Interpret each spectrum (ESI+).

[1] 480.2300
56.0495 / 36,
60.0445 / 561 <C2H6NO+>,
69.0698 / 55 <C5H9+>,
70.0288 / 36,
70.0652 / 55 <C4H8N+>,
74.0601 / 42 <C3H8NO+>,
84.0443 / 86 <C4H6NO+>,
84.0807 / 102 <C5H10N+>,
86.0963 / 905 <C5H12N+>,
87.0553 / 174 <C3H7N2O+>,
102.0549 / 197 <C4H8NO2+>,
106.0498 / 90 <C3H8NO3+>,
110.0712 / 49 <C5H8N3+>,
120.0809 / 51 <C8H10N+>,
128.1069 / 168 <C7H14NO+>,
129.0657 / 149 <C5H9N2O2+>,
129.1023 / 62 <C6H13N2O+>,
147.0764 / 262 <C5H11N2O3+>,
157.0607 / 188 <C6H9N2O3+>,
173.1283 / 999 <C8H17N2O2+>,
175.0710 / 363 <C6H11N2O4+>,
193.0816 / 117 <C6H13N2O5+>,
201.1229 / 368 <C9H17N2O3+>,
244.0921 / 265 <C9H14N3O5+>,
262.1032 / 120 <C9H16N3O6+>,
270.1457 / 35,
280.1136 / 260 <C9H18N3O7+>,
288.1559 / 192 <C12H22N3O5+>,
357.1763 / 111,
375.1864 / 32,
444.2067 / 68 <C18H30N5O8+ loss of 2 H2O>,
462.2142 / 39
Call: Likely formula C18H33N5O10 ([M+H]+, ion C18H34N5O10+). Class: Polypeptides. Estimated probability 0.99. Eluted at 1.3 min.
Chance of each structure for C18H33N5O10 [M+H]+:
  CC(C)CC(NC(=O)C(N)CO)C(=O)NC(CO)C(=O)NC(CO)C(=O)NC(CO)C(=O)O: 0.19
  CCC(C)C(NC(=O)C(N)CO)C(=O)NC(CO)C(=O)NC(CO)C(=O)NC(CO)C(=O)O (in silico): 0.04
  not listed: 0.77

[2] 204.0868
56.0497 / 41 <C3H6N+>,
57.0337 / 148 <C3H5O+>,
58.0653 / 33,
60.0445 / 30,
84.0443 / 836 <C4H6NO+>,
84.0808 / 57 <C5H10N+>,
86.0964 / 256 <C5H12N+>,
87.0997 / 238,
96.0442 / 67 <C5H6NO+>,
98.0601 / 113 <C5H8NO+>,
102.0549 / 287 <C4H8NO2+>,
112.1119 / 108,
126.0548 / 202 <C6H8NO2+ loss of C2H6O3>,
129.1385 / 46,
130.0498 / 999 <C5H8NO3+ loss of C3H6O2>,
138.0549 / 298 <C7H8NO2+ loss of CH6O3>,
144.0656 / 201 <C6H10NO3+ loss of C2H4O2>,
148.0603 / 299 <C5H10NO4+ loss of C3H4O>,
158.0813 / 36,
158.1174 / 37,
168.0656 / 51 <C8H10NO3+ loss of 2 H2O>,
186.0763 / 58 <C8H12NO4+ loss of H2O>,
204.0855 / 39 <precursor>
Call: Likely formula C8H13NO5 ([M+H]+, ion C8H14NO5+). Class: Carboxylic acids and derivatives. Estimated probability 0.95. Eluted at 1.3 min.
Chance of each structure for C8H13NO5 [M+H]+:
  2-(propanoylamino)pentanedioic acid, CCC(=O)NC(CCC(=O)O)C(=O)O: 0.35
  not listed: 0.65

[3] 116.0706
70.0651 / 999 <C4H8N+ loss of CH2O2>,
74.0963 / 131,
116.0705 / 267 <precursor>
Call: Likely formula C5H9NO2 ([M+H]+, ion C5H10NO2+). Class: Carboxylic acids and derivatives. Estimated probability 0.93. Eluted at 1.3 min.
Chance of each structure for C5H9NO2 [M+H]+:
  Proline, O=C(O)C1CCCN1: 0.32
  Allylglycine, C=CCC(N)C(=O)O: 0.07
  not listed: 0.61

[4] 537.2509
60.0445 / 619 <C2H6NO+>,
69.0699 / 60 <C5H9+>,
70.0288 / 54 <C3H4NO+>,
70.0652 / 43 <C4H8N+>,
84.0442 / 56 <C4H6NO+>,
84.0807 / 61 <C5H10N+>,
86.0963 / 837 <C5H12N+>,
87.0554 / 139 <C3H7N2O+>,
99.0549 / 79 <C4H7N2O+>,
102.0549 / 58 <C4H8NO2+>,
105.0659 / 44 <C3H9N2O2+>,
106.0497 / 114 <C3H8NO3+>,
117.0658 / 51 <C4H9N2O2+>,
128.1067 / 147 <C7H14NO+>,
129.0654 / 46 <C5H9N2O2+>,
145.0603 / 48 <C5H9N2O3+>,
147.0764 / 73 <C5H11N2O3+>,
157.0609 / 107 <C6H9N2O3+>,
173.1283 / 999 <C8H17N2O2+>,
175.0712 / 218 <C6H11N2O4+>,
193.0819 / 124 <C6H13N2O5+>,
201.1231 / 253 <C9H17N2O3+>,
214.0816 / 81 <C8H12N3O4+>,
215.1385 / 38,
232.0928 / 50 <C8H14N3O5+>,
244.0923 / 51 <C9H14N3O5+>,
258.1443 / 78 <C11H20N3O4+>,
301.1145 / 131 <C11H17N4O6+>,
319.1240 / 133,
327.1660 / 49,
337.1333 / 120,
345.1757 / 110,
414.1972 / 81,
432.2046 / 51,
501.2310 / 69 <C20H33N6O9+ loss of 2 H2O>,
537.2499 / 178 <precursor>
Call: Likely formula C20H36N6O11 ([M+H]+, ion C20H37N6O11+). Class: Polypeptides. Estimated probability 0.97. Eluted at 1.4 min.
Chance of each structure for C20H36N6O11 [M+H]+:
  CCC(C)C(NC(=O)C(N)CO)C(=O)NCC(=O)NC(CO)C(=O)NC(CO)C(=O)NC(CO)C(=O)O (in silico): 0.10
  not listed: 0.90

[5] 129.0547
55.0181 / 52 <C3H3O+ loss of C3H6O2>,
55.0545 / 240 <C4H7+ loss of C2H2O3>,
67.0542 / 30,
69.0335 / 42 <C4H5O+ loss of C2H4O2>,
83.0491 / 999 <C5H7O+ loss of CH2O2>,
84.0443 / 184,
84.0807 / 88,
87.0440 / 272 <C4H7O2+ loss of C2H2O>,
101.0596 / 61 <C5H9O2+ loss of CO>,
111.0440 / 305 <C6H7O2+ loss of H2O>,
112.1119 / 61,
129.0546 / 253 <precursor>
Call: Composition C6H9O3+; not identified further. May be an in-source fragment. Estimated probability 1.00. Eluted at 1.5 min.

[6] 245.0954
68.0497 / 45 <C4H6N+>,
70.0651 / 664 <C4H8N+>,
72.0806 / 98 <C4H10N+>,
84.0444 / 37,
84.0807 / 137 <C5H10N+>,
85.0106 / 632 <C4H5S+>,
86.0964 / 241 <C5H12N+>,
102.0372 / 999 <C4H8NS+>,
113.9635 / 50 <C3NO2S+>,
116.0705 / 911 <C5H10NO2+>,
120.0806 / 36,
129.1021 / 67 <C6H13N2O+>,
132.0652 / 130 <C5H10NO3+>,
142.0861 / 30,
156.0474 / 160 <C7H10NOS+ loss of C3H7NO2>,
158.0923 / 52,
202.0532 / 55 <C8H12NO3S+ loss of C2H5N>,
245.0952 / 788 <precursor>
Call: Likely formula C10H16N2O3S ([M+H]+, ion C10H17N2O3S+). Class: Carboxylic acids and derivatives. Estimated probability 0.97. Eluted at 1.6 min.
Chance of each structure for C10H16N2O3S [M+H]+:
  CC1NC(C(=O)N2CCCC2C(=O)O)CS1 (in silico): 0.12
  C=CSCC(N)C(=O)N1CCCC1C(=O)O (in silico): 0.03
  not listed: 0.85

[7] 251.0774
70.0651 / 41 <C4H8N+>,
72.0807 / 135,
84.0807 / 108,
86.0964 / 63,
129.1020 / 39,
137.0457 / 999 <C5H5N4O+>
Call: Composition C10H11N4O4+; not identified further. Class: Imidazopyrimidines. Estimated probability 0.91. Eluted at 2.3 min.
Chance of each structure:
  Inosine, O=c1nc[nH]c2c1ncn2C1OC(CO)C(O)C1O as [M+H-H2O]+: 0.30
  O=c1[nH]cnc2c1ncn2C1OC(CO)=CC1O as [M+H]+: 0.11
  O=c1[nH]cnc2c1ncn2C1C=C(O)C(CO)O1 as [M+H]+ (in silico): 0.03
  not listed: 0.56

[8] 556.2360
83.0603 / 110 <C4H7N2+>,
93.0447 / 84 <C5H5N2+>,
110.0712 / 999 <C5H8N3+>,
122.0713 / 63 <C6H8N3+>,
136.0619 / 52 <C5H6N5+>,
167.0925 / 59 <C7H11N4O+>,
195.0875 / 135 <C8H11N4O2+>,
425.1407 / 45 <C16H21N6O8+>,
556.2362 / 299 <precursor>
Call: Likely formula C22H33N7O10 ([M+H]+, ion C22H34N7O10+). Class: Polypeptides. Estimated probability 0.98. Eluted at 2.6 min.
Chance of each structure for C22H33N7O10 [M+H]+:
  CC(C)CC(NC(=O)C(CC(=O)O)NC(=O)C(CC(=O)O)NC(=O)CNC(=O)C(N)Cc1cnc[nH]1)C(=O)O (in silico): 0.08
  CCC(C)C(NC(=O)C(CC(=O)O)NC(=O)C(CC(=O)O)NC(=O)CNC(=O)C(N)Cc1cnc[nH]1)C(=O)O (in silico): 0.06
  not listed: 0.86

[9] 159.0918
55.9346 / 334,
71.9291 / 38,
72.9371 / 134,
74.0600 / 72,
89.9397 / 48,
90.9476 / 65,
107.9503 / 51,
113.9636 / 80,
114.9712 / 35,
115.0541 / 96 <C9H7+ loss of CH4N2>,
117.0572 / 121 <C8H7N+•>,
118.0650 / 34,
125.9610 / 32,
128.9507 / 262,
130.0651 / 229 <C9H8N+ loss of CH3N>,
132.0806 / 941 <C9H10N+ loss of HCN>,
135.9453 / 133,
142.0650 / 182 <C10H8N+ loss of NH3>,
146.9613 / 101,
153.9562 / 52,
159.0915 / 999 <precursor>
Call: Composition C10H11N2+; not identified further. Estimated probability 1.00. Eluted at 3.1 min.
Chance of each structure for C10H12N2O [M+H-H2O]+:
  2-amino-1-(1H-indol-3-yl)ethanol, NCC(O)c1c[nH]c2ccccc12: 0.11
  not listed: 0.89

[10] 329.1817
55.0545 / 77 <C4H7+>,
70.0651 / 388 <C4H8N+>,
72.0807 / 947 <C4H10N+>,
82.0650 / 67 <C5H8N+>,
84.0443 / 37,
84.0807 / 193 <C5H10N+>,
86.0963 / 164 <C5H12N+>,
87.0552 / 127 <C3H7N2O+>,
96.0805 / 49 <C6H10N+>,
98.0235 / 98 <C4H4NO2+>,
99.0915 / 43 <C5H11N2+>,
110.0713 / 72 <C5H8N3+>,
116.0705 / 589 <C5H10NO2+>,
124.0757 / 68 <C7H10NO+>,
127.0865 / 307 <C6H11N2O+>,
129.1018 / 75 <C6H13N2O+>,
141.1022 / 289 <C7H13N2O+>,
169.0971 / 219 <C8H13N2O2+>,
186.1235 / 999 <C8H16N3O2+>,
214.1182 / 504 <C9H16N3O3+>
Call: Composition C14H25N4O5+; not identified further. Class: Carboxylic acids and derivatives. Estimated probability 1.00. Eluted at 3.1 min.

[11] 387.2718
60.0558 / 97,
70.0651 / 999 <C4H8N+>,
71.0491 / 66 <C4H7O+>,
72.0807 / 283 <C4H10N+>,
74.0600 / 30,
84.0444 / 47 <C4H6NO+>,
84.0807 / 707 <C5H10N+>,
86.0963 / 165 <C5H12N+>,
88.0756 / 35,
98.0600 / 34,
110.0712 / 35,
112.0868 / 208 <C5H10N3+>,
115.0864 / 31,
116.0705 / 55 <C5H10NO2+>,
129.1021 / 89 <C6H13N2O+>,
129.1382 / 38,
140.0815 / 51 <C6H10N3O+>,
157.1083 / 59 <C6H13N4O+>,
169.1334 / 82 <C9H17N2O+>,
175.1188 / 37,
183.1493 / 72 <C10H19N2O+>,
196.1440 / 34,
211.1555 / 186 <C10H19N4O+>,
215.1387 / 46 <C10H19N2O3+>,
228.1822 / 33,
257.1603 / 56 <C11H21N4O3+>,
274.1873 / 85 <C11H24N5O3+>,
274.2134 / 32,
370.2430 / 43 <C17H32N5O4+ loss of NH3>,
387.2730 / 771 <precursor>
Call: Likely formula C17H34N6O4 ([M+H]+, ion C17H35N6O4+). Class: Polypeptides. Estimated probability 0.99. Eluted at 3.2 min.

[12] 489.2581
55.0544 / 89 <C4H7+>,
56.0497 / 36,
69.0699 / 63 <C5H9+>,
70.0651 / 278 <C4H8N+>,
72.0807 / 999 <C4H10N+>,
74.0599 / 35,
84.0443 / 248 <C4H6NO+>,
84.0807 / 326 <C5H10N+>,
86.0963 / 768 <C5H12N+>,
88.0391 / 33,
102.0549 / 175 <C4H8NO2+>,
110.0711 / 95 <C5H8N3+>,
120.0807 / 292 <C8H10N+>,
129.0658 / 111 <C5H9N2O2+>,
129.1021 / 214 <C6H13N2O+>,
130.0499 / 50 <C5H8NO3+>,
148.0603 / 221 <C5H10NO4+>,
170.1173 / 69 <C9H16NO2+>,
197.1283 / 84 <C10H17N2O2+>,
201.1227 / 34,
215.1387 / 309 <C10H19N2O3+>,
225.1238 / 38,
243.1335 / 192 <C11H19N2O4+>,
247.1284 / 421 <C10H19N2O5+>,
296.1969 / 43 <C15H26N3O3+>,
324.1911 / 83 <C16H26N3O4+>,
342.2020 / 65 <C16H28N3O5+>,
489.2519 / 62 <precursor>
Call: Likely formula C21H36N4O9 ([M+H]+, ion C21H37N4O9+). Class: Polypeptides. Estimated probability 0.97. Eluted at 3.4 min.

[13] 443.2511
55.0544 / 63 <C4H7+>,
70.0651 / 999 <C4H8N+>,
72.0807 / 957 <C4H10N+>,
84.0443 / 191 <C4H6NO+>,
84.0806 / 217 <C5H10N+>,
86.0963 / 323 <C5H12N+>,
102.0550 / 63 <C4H8NO2+>,
110.0712 / 89 <C5H8N3+>,
116.0705 / 350 <C5H10NO2+>,
129.1021 / 130 <C6H13N2O+>,
171.1489 / 269 <C9H19N2O+>,
185.1648 / 43 <C10H21N2O+>,
199.1439 / 251 <C10H19N2O2+>,
215.1387 / 50 <C10H19N2O3+>,
227.1022 / 340 <C10H15N2O4+>,
231.0972 / 392 <C9H15N2O5+>,
245.1128 / 83 <C10H17N2O5+>,
328.1861 / 117 <C15H26N3O5+>,
364.1989 / 36,
443.2500 / 53 <precursor>
Call: Likely formula C20H34N4O7 ([M+H]+, ion C20H35N4O7+). Class: Carboxylic acids and derivatives. Estimated probability 0.98. Eluted at 3.4 min.
Chance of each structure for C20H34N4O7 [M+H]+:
  CC(C)C(N)C(=O)NC(C(=O)NC(CCC(=O)O)C(=O)N1CCCC1C(=O)O)C(C)C (in silico): 0.18
  not listed: 0.82

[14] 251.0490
58.9952 / 76 <C2H3S+>,
69.0698 / 79,
70.0287 / 83 <C3H4NO+>,
70.0651 / 50,
72.0808 / 58,
84.0807 / 345,
86.0963 / 580,
86.9898 / 60 <C3H3OS+>,
88.0392 / 627 <C3H6NO2+>,
92.0494 / 47 <C6H6N+>,
105.0003 / 32,
120.0443 / 513 <C7H6NO+>,
129.1021 / 247,
130.0287 / 60,
147.0551 / 999 <C8H7N2O+>,
164.0163 / 104 <C8H6NOS+ loss of C3H5NO2>,
177.0479 / 34,
178.0317 / 157 <C9H8NOS+ loss of C2H3NO2>,
205.0428 / 127 <C10H9N2OS+ loss of CH2O2>,
233.0381 / 35,
240.1338 / 41,
251.0480 / 741 <precursor>
Call: Likely formula C11H10N2O3S ([M+H]+, ion C11H11N2O3S+). Estimated probability 0.94. Eluted at 3.5 min.
Chance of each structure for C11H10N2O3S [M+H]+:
  O=C(O)C1CSC2(N1)C(=O)Nc1ccccc12: 0.26
  O=C(O)C1CSC2Nc3ccccc3C(=O)N21 (in silico): 0.09
  not listed: 0.65

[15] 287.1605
55.0544 / 51 <C4H7+>,
61.0398 / 101,
67.0542 / 34,
70.0287 / 34,
71.0127 / 31,
72.0806 / 42 <C4H10N+>,
79.0542 / 47 <C6H7+>,
81.0697 / 48 <C6H9+>,
85.0396 / 999 <C3H5N2O+>,
86.0963 / 65 <C5H12N+>,
93.0697 / 45 <C7H9+>,
95.0852 / 36,
97.0284 / 63 <C5H5O2+>,
99.0551 / 78 <C4H7N2O+>,
107.0857 / 35,
121.1011 / 39,
139.1119 / 33,
145.1005 / 33,
163.1113 / 49 <C11H15O+>,
185.1175 / 39,
208.1328 / 32,
209.1140 / 57 <C7H17N2O5+ loss of C6H6>,
251.1390 / 109 <C13H19N2O3+ loss of 2 H2O>,
269.1491 / 107 <C13H21N2O4+ loss of H2O>,
287.1596 / 767 <precursor>
Call: Tentative composition C13H23N2O5+. Estimated probability 0.72. Eluted at 3.9 min.

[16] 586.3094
55.0544 / 34,
56.0496 / 43 <C3H6N+>,
69.0699 / 57 <C5H9+>,
70.0651 / 571 <C4H8N+>,
71.0686 / 39,
72.0807 / 383 <C4H10N+>,
84.0443 / 347 <C4H6NO+>,
84.0807 / 168 <C5H10N+>,
86.0963 / 999 <C5H12N+>,
102.0549 / 330 <C4H8NO2+>,
110.0711 / 45 <C5H8N3+>,
116.0705 / 205 <C5H10NO2+>,
120.0803 / 49 <C8H10N+>,
129.0658 / 76 <C5H9N2O2+>,
129.1022 / 113 <C6H13N2O+>,
136.0757 / 36,
167.0810 / 84 <C8H11N2O2+>,
168.0654 / 51 <C8H10NO3+>,
185.1643 / 41 <C10H21N2O+>,
187.1079 / 41 <C8H15N2O3+>,
195.0761 / 86 <C9H11N2O3+>,
201.1235 / 89 <C9H17N2O3+>,
213.0875 / 73 <C9H13N2O4+>,
215.1389 / 96 <C10H19N2O3+>,
229.1174 / 40 <C10H17N2O4+>,
231.0971 / 262 <C9H15N2O5+>,
241.0816 / 153 <C10H13N2O5+>,
259.0920 / 281 <C10H15N2O6+>,
300.1543 / 39,
326.1691 / 50,
354.1648 / 144 <C16H24N3O6+>,
372.1759 / 345 <C16H26N3O7+>,
425.2385 / 47,
443.2489 / 46 <C20H35N4O7+>,
453.2340 / 46 <C21H33N4O7+>,
471.2445 / 157 <C21H35N4O8+>
Call: Likely formula C26H43N5O10 ([M+H]+, ion C26H44N5O10+). Class: Carboxylic acids and derivatives. Estimated probability 0.99. Eluted at 4.0 min.

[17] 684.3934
70.0651 / 999 <C4H8N+>,
72.0807 / 129 <C4H10N+>,
84.0443 / 64 <C4H6NO+>,
84.0807 / 130 <C5H10N+>,
86.0963 / 398 <C5H12N+>,
102.0547 / 49 <C4H8NO2+>,
110.0712 / 49 <C5H8N3+>,
120.0805 / 45 <C8H10N+>,
129.1022 / 80 <C6H13N2O+>,
133.0607 / 101 <C4H9N2O3+>,
136.0761 / 52 <C8H10NO+>,
199.1077 / 207 <C9H15N2O3+>,
215.1387 / 41 <C10H19N2O3+>,
227.1022 / 237 <C10H15N2O4+>,
246.1453 / 53,
279.1349 / 57,
340.1858 / 63 <C16H26N3O5+>,
472.2397 / 433 <C20H34N5O8+>
Call: Likely formula C31H53N7O10 ([M+H]+, ion C31H54N7O10+). Class: Carboxylic acids and derivatives. Estimated probability 0.96. Eluted at 4.1 min.

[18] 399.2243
70.0651 / 268 <C4H8N+>,
86.0600 / 44 <C4H8NO+>,
86.0963 / 999 <C5H12N+>,
114.0549 / 110 <C5H8NO2+>,
116.0705 / 181 <C5H10NO2+>,
143.1179 / 47 <C7H15N2O+>,
171.0764 / 37,
229.1544 / 57 <C11H21N2O3+>,
256.1652 / 159 <C12H22N3O3+>,
284.1605 / 90 <C13H22N3O4+>
Call: Likely formula C18H30N4O6 ([M+H]+, ion C18H31N4O6+). Class: Polypeptides. Estimated probability 0.99. Eluted at 4.2 min.

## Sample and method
Source: Mus musculus
Acquired on: Q Exactive
Study: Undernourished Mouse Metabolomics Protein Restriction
